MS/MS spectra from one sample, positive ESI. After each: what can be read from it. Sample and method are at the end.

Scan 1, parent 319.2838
55.0547:3
57.0704:36 (C4H9+)
59.0497:3
67.0546:13
69.0702:10
71.0858:33 (C5H11+)
79.0543:3
81.0700:25
83.0857:8
85.1012:23 (C6H13+)
89.0597:100
93.0699:5
95.0855:25
97.1012:6 (C7H13+)
99.1168:2 (C7H15+)
105.0698:3
107.0702:4 (C4H11O3+)
107.0853:4
109.1011:17
111.1166:3
121.1010:7
123.1167:10
130.0860:3
133.0859:18
133.1008:4
135.1168:6
137.1321:4
147.1168:4
149.1322:2
151.0965:22 (C6H15O4+ (loss of C12H24))
151.1481:3
161.1325:3
175.1479:3
187.0261:5
229.0015:9
301.2869:6
Annotation: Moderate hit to Triethylene Glycol Monododecyl Ether, O(CCCCCCCCCCCC)CCOCCOCCO; C18H38O4 as [M+H]+. The formula is firmer than the structure. Chain isomers are possible. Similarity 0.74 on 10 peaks. RT 161 s.

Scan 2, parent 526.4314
57.0704:13 (C4H9+)
59.0496:2
69.0450:2
69.0703:2
71.0858:13 (C5H11+)
73.0651:2
81.0701:1
83.0857:2
85.1013:8 (C6H13+)
87.0442:4
89.0598:100
90.0630:2
95.0856:2
97.1013:2
99.1168:1
107.0703:1
109.1012:1
113.1324:1
117.0910:2
130.0862:4
131.0701:1
133.0859:65
134.0892:1
171.0141:2
177.1122:16
195.1224:1
221.1382:2
239.1493:3
283.1747:2
327.2012:22 (C14H31O8+ (loss of C13H29N))
328.2046:1
507.4174:2
508.4190:2
509.4065:2
526.4279:2 (C27H60NO8+ precursor)
Annotation: C27H60NO8+; most likely C27H56O8 as [M+NH4]+. No structure assigned. Confidence 0.97. RT 162 s.
Candidates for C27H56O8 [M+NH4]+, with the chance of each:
- CCCCCCCCCCCCCOCCOCCOCCOCCOCCOCCOCCO: 0.19
- CCCCCCCCCCCC(C)OCCOCCOCCOCCOCCOCCOCCO (in silico): 0.10
- other: 0.71

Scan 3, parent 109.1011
55.0548:7 (C4H7+ (loss of C4H6))
65.0389:2
67.0546:100 (C5H7+ (loss of C3H6))
68.0579:3
69.0451:9
69.0702:3
77.9990:10
79.0545:3
81.0701:28 (C6H9+ (loss of C2H4))
82.0733:2
86.0065:3
87.0041:40
89.0085:2
94.0119:3
96.0093:2
98.0136:4
107.0856:3
109.1012:91 (C8H13+ precursor)
Annotation: The ion is C8H13+. May be an in-source fragment. Confidence 1.00. RT 162 s.

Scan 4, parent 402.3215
57.0340:17 (C3H5O+)
57.0704:2
67.0546:2
71.0859:2
83.0492:1
83.0857:1
101.0598:6 (C5H9O2+)
109.1012:14 (C8H13+)
111.0441:8 (C6H7O2+)
127.1118:100 (C8H15O+)
128.1151:4
129.0546:10 (C6H9O3+)
147.0652:4
209.0481:4
293.1417:1
Annotation: Tentative composition C22H44NO5+. Confidence 0.85. RT 163 s.

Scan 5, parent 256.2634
55.0548:1 (C4H7+)
57.0704:7 (C4H9+ (loss of C12H25NO))
59.0494:1
60.0812:1
67.0545:1 (C5H7+ (loss of C11H27NO))
69.0702:3 (C5H9+ (loss of C11H25NO))
71.0859:5 (C5H11+ (loss of C11H23NO))
74.0603:3 (C3H8NO+ (loss of C13H26))
81.0700:3 (C6H9+ (loss of C10H25NO))
83.0858:2 (C6H11+ (loss of C10H23NO))
85.1014:3 (C6H13+ (loss of C10H21NO))
88.0758:10 (C4H10NO+ (loss of C12H24))
95.0856:3 (C7H11+ (loss of C9H23NO))
97.1012:2 (C7H13+ (loss of C9H21NO))
102.0914:6 (C5H12NO+ (loss of C11H22))
107.0855:1
109.1013:2
116.1072:2 (C6H14NO+ (loss of C10H20))
119.0855:1
121.1013:1
133.1012:1
135.1169:1
147.1166:1
161.1322:1
173.1326:1
256.2633:100 (C16H34NO+ precursor)
Annotation: Neutral formula C16H33NO ([M+H]+); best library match Palmitamide, SMILES CCCCCCCCCCCCCCCC(N)=O. Shorthand FA 16:0 amide. Chain isomers are possible. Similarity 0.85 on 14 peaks. RT 165 s.

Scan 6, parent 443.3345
55.0548:4 (C4H7+)
57.0704:8 (C4H9+)
67.0546:5 (C5H7+)
69.0703:11 (C5H9+)
71.0495:3 (C4H7O+)
71.0859:5 (C5H11+)
74.0967:3
81.0701:16 (C6H9+)
83.0858:7 (C6H11+)
85.1013:3 (C6H13+)
93.0699:7 (C7H9+)
95.0856:17 (C7H11+)
97.1013:5 (C7H13+)
105.0699:4 (C8H9+)
107.0856:11 (C8H11+)
109.1013:17 (C8H13+)
111.1169:4 (C8H15+)
119.0856:5 (C9H11+)
121.1012:8 (C9H13+)
123.1169:8 (C9H15+)
125.0961:3 (C8H13O+)
127.1118:4 (C8H15O+)
133.1013:5 (C10H13+)
135.1168:8 (C10H15+)
137.1327:4 (C10H17+)
145.1007:3 (C11H13+)
147.1167:5 (C11H15+)
149.1325:7 (C11H17+)
159.1170:3 (C12H15+)
161.1324:4 (C12H17+)
163.1481:3 (C12H19+)
167.0555:3 (C5H11O6+)
171.0143:3
173.1328:3 (C13H17+)
175.1482:3 (C13H19+)
443.3350:100 (C23H48NaO6+ precursor)
Annotation: C23H48NaO6+; most likely C23H48O6 as [M+Na]+. No structure assigned. Likely class: Organooxygen compounds. Another ion of the same compound would help confirm this. Confidence 0.92. RT 165 s.

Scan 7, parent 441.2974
55.0548:26 (C4H7+)
57.0704:65 (C4H9+)
67.0546:26 (C5H7+)
69.0702:53 (C5H9+)
71.0858:41 (C5H11+)
81.0701:89 (C6H9+)
83.0857:44 (C6H11+)
85.1014:18 (C6H13+)
88.0758:37
91.0541:32 (C7H7+)
93.0699:35 (C7H9+)
95.0856:98 (C7H11+)
97.1013:30 (C7H13+)
101.0599:26 (C5H9O2+)
105.0699:23 (C8H9+)
107.0856:51 (C8H11+)
109.1012:100 (C8H13+)
111.0441:38 (C6H7O2+)
119.0856:23 (C9H11+)
121.1012:54 (C9H13+)
123.1168:49 (C9H15+)
125.0962:31 (C8H13O+)
127.1117:22 (C8H15O+)
129.0548:18 (C6H9O3+)
133.1011:37 (C10H13+)
135.1168:49 (C10H15+)
137.1327:19 (C10H17+)
147.1169:38 (C11H15+)
149.1325:46 (C11H17+)
159.1169:23 (C12H15+)
161.1324:25 (C12H17+)
189.1636:18 (C14H21+)
203.1793:27 (C15H23+)
231.0834:17
315.1558:19
385.2366:18 (C24H33O4+ (loss of C4H8))
Annotation: The ion is C28H41O4+. Confidence 0.94. RT 166 s.

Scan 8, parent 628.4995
55.0547:4 (C4H7+)
57.0704:27 (C4H9+)
67.0546:6 (C5H7+)
69.0702:8 (C5H9+)
71.0858:29 (C5H11+)
73.0471:5
73.0651:8 (C4H9O+)
74.0966:4
81.0701:9 (C6H9+)
83.0857:8 (C6H11+)
85.1013:20 (C6H13+)
87.0443:6 (C4H7O2+)
89.0598:100 (C4H9O2+)
91.0580:6
93.0700:3
95.0855:13 (C7H11+)
97.1013:8 (C7H13+)
99.1168:3
109.1013:7 (C8H13+)
111.1169:4
117.0911:6 (C6H13O2+)
121.1013:3
125.0961:3
130.0865:5
131.0705:3
133.0860:56 (C6H13O3+)
135.1170:3
177.1122:16 (C8H17O4+)
223.0640:3
283.2625:9 (C18H35O2+)
284.2663:9
285.0106:5
285.2770:4
293.2108:4
299.0621:4
355.0706:8
Annotation: The ion is C32H70NO10+. Likely class: Organooxygen compounds. Confidence 0.99. RT 167 s.

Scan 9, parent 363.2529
55.0548:2
57.0704:65 (C4H9+)
58.0738:2
67.0546:4
69.0703:3
71.0859:5 (C5H11+)
79.0544:1
81.0701:7 (C6H9+)
83.0857:4
85.1013:3
89.0598:6
93.0702:2
95.0856:8 (C7H11+)
97.1013:3
99.1168:3
105.0699:1
107.0856:3
109.1012:6 (C8H13+)
119.0854:1
121.1012:3
123.1169:3
133.1012:1
135.1166:3
137.1324:1
147.1169:1
149.0234:100 (C8H5O3+)
149.1334:2
150.0269:4
151.0966:2
163.0576:2
163.1481:2
177.0737:1
177.1640:1
189.1638:1
313.2903:2
345.3154:1
Annotation: The ion is C22H35O4+. Confidence 0.99. RT 170 s.

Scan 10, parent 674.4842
55.0548:42 (C4H7+)
57.0704:73 (C4H9+)
59.0496:25 (C3H7O+)
67.0546:44 (C5H7+)
69.0701:45 (C5H9+)
71.0858:46 (C5H11+)
74.0966:40
81.0700:45 (C6H9+)
83.0857:100 (C6H11+)
85.1012:32 (C6H13+)
87.0440:19 (C4H7O2+)
88.0759:92
89.0599:37
93.0698:20 (C7H9+)
95.0855:70 (C7H11+)
97.1014:61 (C7H13+)
105.0698:12 (C8H9+)
107.0854:35 (C8H11+)
109.1012:46 (C8H13+)
111.0439:22 (C6H7O2+)
111.0803:30 (C7H11O+)
121.1014:11 (C9H13+)
123.1169:11 (C9H15+)
125.0959:71 (C8H13O+)
139.0762:11 (C8H11O2+)
157.0861:29 (C8H13O3+)
171.0141:66 (C3H7O8+)
175.0962:40 (C8H15O4+)
189.1117:55 (C9H17O4+)
213.1119:89 (C11H17O4+)
217.1234:11 (C14H17O2+)
227.1281:99 (C12H19O4+)
383.2087:46
401.2189:38
469.3527:29 (C27H49O6+)
483.3681:46 (C28H51O6+ (loss of C8H17NO4))
Annotation: The ion is C36H68NO10+. Likely class: Glycerolipids. Confidence 1.00. RT 171 s.

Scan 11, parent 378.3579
55.0548:1
57.0704:25 (C4H9+)
58.0737:1
67.0547:2
69.0702:4
71.0858:24 (C5H11+)
73.0650:1
81.0700:3
83.0857:4
85.1013:17 (C6H13+)
87.0442:1
89.0598:100
90.0630:2
93.0699:1
95.0856:4
97.1013:4
99.1166:2
107.0703:5 (C4H11O3+)
107.0853:1
109.1013:2
111.1165:2
121.1009:1
123.1165:1
130.0863:4
133.0859:23
135.1170:1
149.0233:2
151.0965:67 (C6H15O4+)
152.1000:3
337.2560:2
361.3326:6 (C21H45O4+ (loss of NH3))
362.3359:1
Annotation: C21H48NO4+; most likely C21H44O4 as [M+NH4]+. No structure assigned. Likely class: Organooxygen compounds. Confidence 0.99. RT 172 s.
Candidates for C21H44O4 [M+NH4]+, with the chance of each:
- 2-[2-(2-pentadecoxyethoxy)ethoxy]ethanol, CCCCCCCCCCCCCCCOCCOCCOCCO: 0.30
- other: 0.70

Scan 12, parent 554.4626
55.0548:10 (C4H7+)
57.0704:53 (C4H9+)
59.0496:7 (C3H7O+)
67.0546:19 (C5H7+)
69.0450:7
69.0701:20 (C5H9+)
71.0858:42 (C5H11+)
74.0967:22
81.0701:35 (C6H9+)
83.0856:18 (C6H11+)
85.0650:7 (C5H9O+)
85.1013:29 (C6H13+)
87.0442:4 (C4H7O2+)
89.0598:100
93.0699:8 (C7H9+)
95.0856:34 (C7H11+)
97.0649:7 (C6H9O+)
97.1012:21 (C7H13+)
107.0857:12 (C8H11+)
109.1011:28 (C8H13+)
111.1169:7 (C8H15+)
117.0905:6 (C6H13O2+)
119.0858:7 (C9H11+)
121.1012:12 (C9H13+)
123.1167:8 (C9H15+)
133.0859:48
135.1170:11 (C10H15+)
147.1171:4 (C11H15+)
177.1123:17
251.1990:5
285.2425:17 (C17H33O3+)
286.2461:4
311.2928:4
325.2378:7
327.2027:7
537.4390:4
Annotation: The ion is C29H64NO8+. Likely class: Organooxygen compounds. Confidence 1.00. RT 172 s.

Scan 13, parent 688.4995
55.0547:15 (C4H7+)
57.0704:23 (C4H9+)
67.0546:16 (C5H7+)
69.0703:11 (C5H9+)
71.0859:18 (C5H11+)
74.0967:31
79.0545:5 (C6H7+)
81.0701:17 (C6H9+)
83.0857:23 (C6H11+)
85.1013:13 (C6H13+)
87.0442:12 (C4H7O2+)
89.0598:35
93.0698:5 (C7H9+)
95.0857:19 (C7H11+)
97.1012:47 (C7H13+)
107.0855:14 (C8H11+)
109.1012:16 (C8H13+)
123.1169:5 (C9H15+)
125.0962:57 (C8H13O+)
133.0858:17
135.0803:5 (C9H11O+)
153.0909:7 (C9H13O2+)
171.1015:13 (C9H15O3+)
177.1120:5
189.1122:54 (C9H17O4+)
213.1118:6 (C11H17O4+)
227.1280:100 (C12H19O4+)
228.1313:7
245.1384:5 (C12H21O5+)
311.2943:22 (C20H39O2+)
312.2972:5
313.2732:6 (C19H37O3+)
397.2224:40
415.2328:26 (C21H35O8+)
483.3677:34 (C28H51O6+)
653.4648:9 (C37H65O9+ (loss of H2O + NH3))
Annotation: The ion is C37H70NO10+. Likely class: Glycerolipids. Confidence 1.00. RT 173 s.

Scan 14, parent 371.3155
55.0547:6 (C4H7+)
57.0704:18 (C4H9+ from *CCCC)
71.0858:24 (C5H11+)
83.0492:6 (C5H7O+)
101.0597:52 (C5H9O2+)
102.0632:1
111.0441:73 (C6H7O2+)
112.0474:3
129.0546:100 (C6H9O3+)
130.0579:3
143.0701:2
147.0652:38 (C6H11O4+)
148.0685:1
Annotation: Neutral formula C22H42O4 ([M+H]+); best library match Di(2-ethylhexyl) adipate, SMILES C(CC)(CCCC)COC(=O)CCCCC(=O)OCC(CC)CCCC. Compound class: Lipids and lipid-like molecules > Fatty Acyls. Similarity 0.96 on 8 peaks. RT 177 s.

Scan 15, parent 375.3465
55.0548:3 (C4H7+)
57.0340:6 (C3H5O+)
57.0704:96 (C4H9+)
59.0496:53
67.0547:2 (C5H7+)
69.0451:3
69.0703:8 (C5H9+)
71.0858:100 (C5H11+)
72.0892:3
81.0701:6 (C6H9+)
83.0857:6 (C6H11+)
85.1013:61 (C6H13+)
89.0598:26
93.0699:2 (C7H9+)
95.0856:6 (C7H11+)
97.1012:7 (C7H13+)
99.1169:7 (C7H15+)
107.0703:3
109.1012:4 (C8H13+)
111.1168:3 (C8H15+)
113.1324:2 (C8H17+)
117.0909:8
121.1012:3 (C9H13+)
123.1170:2 (C9H15+)
127.1481:2 (C9H19+)
133.0863:4
133.1010:1
135.1169:3 (C10H15+)
149.0703:2
149.1324:2
151.0965:6
161.0420:2
175.0576:3
183.2103:2
189.0733:2
334.3099:2
Annotation: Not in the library, but it fragments like MG 18:0 offset by +16.0313 = +CH4. Likely C22H46O4, observed as [M+H]+. Treat the relationship as a lead only. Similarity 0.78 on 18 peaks. RT 178 s.

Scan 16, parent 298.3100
56.0500:1 (C3H6N+)
57.0704:3 (C4H9+)
71.0858:2 (C5H11+)
74.0603:15 (C3H8NO+)
85.1012:1 (C6H13+)
256.2996:3 (C17H38N+ (loss of C2H2O))
298.3100:100 (C19H40NO+ precursor)
Annotation: C19H40NO+; most likely C19H39NO as [M+H]+. No structure assigned. Confidence 0.97. RT 180 s.
Candidates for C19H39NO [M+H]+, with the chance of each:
- N-hexadecyl-N-methylacetamide, CCCCCCCCCCCCCCCCN(C)C(C)=O: 0.18
- other: 0.82

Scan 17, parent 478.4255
55.0547:6 (C4H7+)
57.0340:6 (C3H5O+)
57.0704:100 (C4H9+)
59.0496:65 (C3H7O+)
67.0547:7 (C5H7+)
69.0702:16 (C5H9+)
71.0859:95 (C5H11+)
72.0892:5
81.0701:26 (C6H9+)
83.0857:12 (C6H11+)
85.1013:66 (C6H13+)
87.0442:69 (C4H7O2+)
89.0597:26
93.0700:7 (C7H9+)
95.0856:24 (C7H11+)
97.1011:13 (C7H13+)
99.1167:9 (C7H15+)
103.0390:20 (C4H7O3+)
103.0754:14 (C5H11O2+)
107.0856:7 (C8H11+)
109.1012:19 (C8H13+)
111.1168:8 (C8H15+)
113.1323:6 (C8H17+)
117.0909:15 (C6H13O2+)
121.1011:8 (C9H13+)
123.1166:9 (C9H15+)
125.0959:6 (C8H13O+)
127.1122:7 (C8H15O+)
133.1011:5 (C10H13+)
135.1168:9 (C10H15+)
137.1325:8 (C10H17+)
147.1014:7 (C7H15O3+)
149.1325:9 (C11H17+)
163.0964:17
209.1022:6
298.2739:6 (C18H36NO2+ (loss of C12H20O))
Annotation: Tentative composition C30H56NO3+. Confidence 0.84. RT 181 s.

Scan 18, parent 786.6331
55.0546:3
57.0704:75 (C4H9+)
59.0496:56 (C3H7O+)
69.0702:8 (C5H9+)
71.0859:100 (C5H11+)
73.0288:2
73.0650:8 (C4H9O+)
81.0700:2
83.0856:7 (C6H11+)
85.1013:61 (C6H13+)
87.0440:9 (C4H7O2+)
87.0806:6 (C5H11O+)
89.0598:53
91.9105:2
95.0852:2
97.1011:7 (C7H13+)
99.1169:8 (C7H15+)
101.0600:6 (C5H9O2+)
103.0753:26 (C5H11O2+)
109.1010:3
111.1166:4
113.1324:3
117.0909:13 (C6H13O2+)
121.1011:3
125.1327:2
127.1480:2
131.1066:3
133.0863:15
147.1016:6 (C7H15O3+)
161.1171:3
177.1120:3
227.2371:3
271.2642:6 (C17H35O2+)
283.2617:3
285.2776:4
311.2946:8 (C20H39O2+)
Annotation: C41H88NO12+; most likely C41H84O12 as [M+NH4]+. No structure assigned. Likely class: Organooxygen compounds. Confidence 0.92. RT 183 s.
Candidates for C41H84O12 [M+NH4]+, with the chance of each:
- CCCCCCCCCCCCOCC(C)OCC(C)OCC(C)OCC(C)OCC(C)OCC(C)OCC(C)OCCOCCOCCOCCO (in silico): 0.09
- CCCCCCCCCCCCCCOCC(C)OCC(C)OCC(C)OCC(C)OCC(C)OCCOCCOCCOCCOCCOCCO: 0.07
- CCCCCCCCCCCCCOCC(C)OCC(C)OCC(C)OCC(C)OCC(C)OCC(C)OCCOCCOCCOCCOCCO: 0.07
- other: 0.77

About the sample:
Acquired on: Q Exactive
Study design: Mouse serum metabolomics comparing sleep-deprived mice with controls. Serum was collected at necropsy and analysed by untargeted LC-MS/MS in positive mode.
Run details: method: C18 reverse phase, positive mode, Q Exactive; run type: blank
Project: ONR Primary - plasma
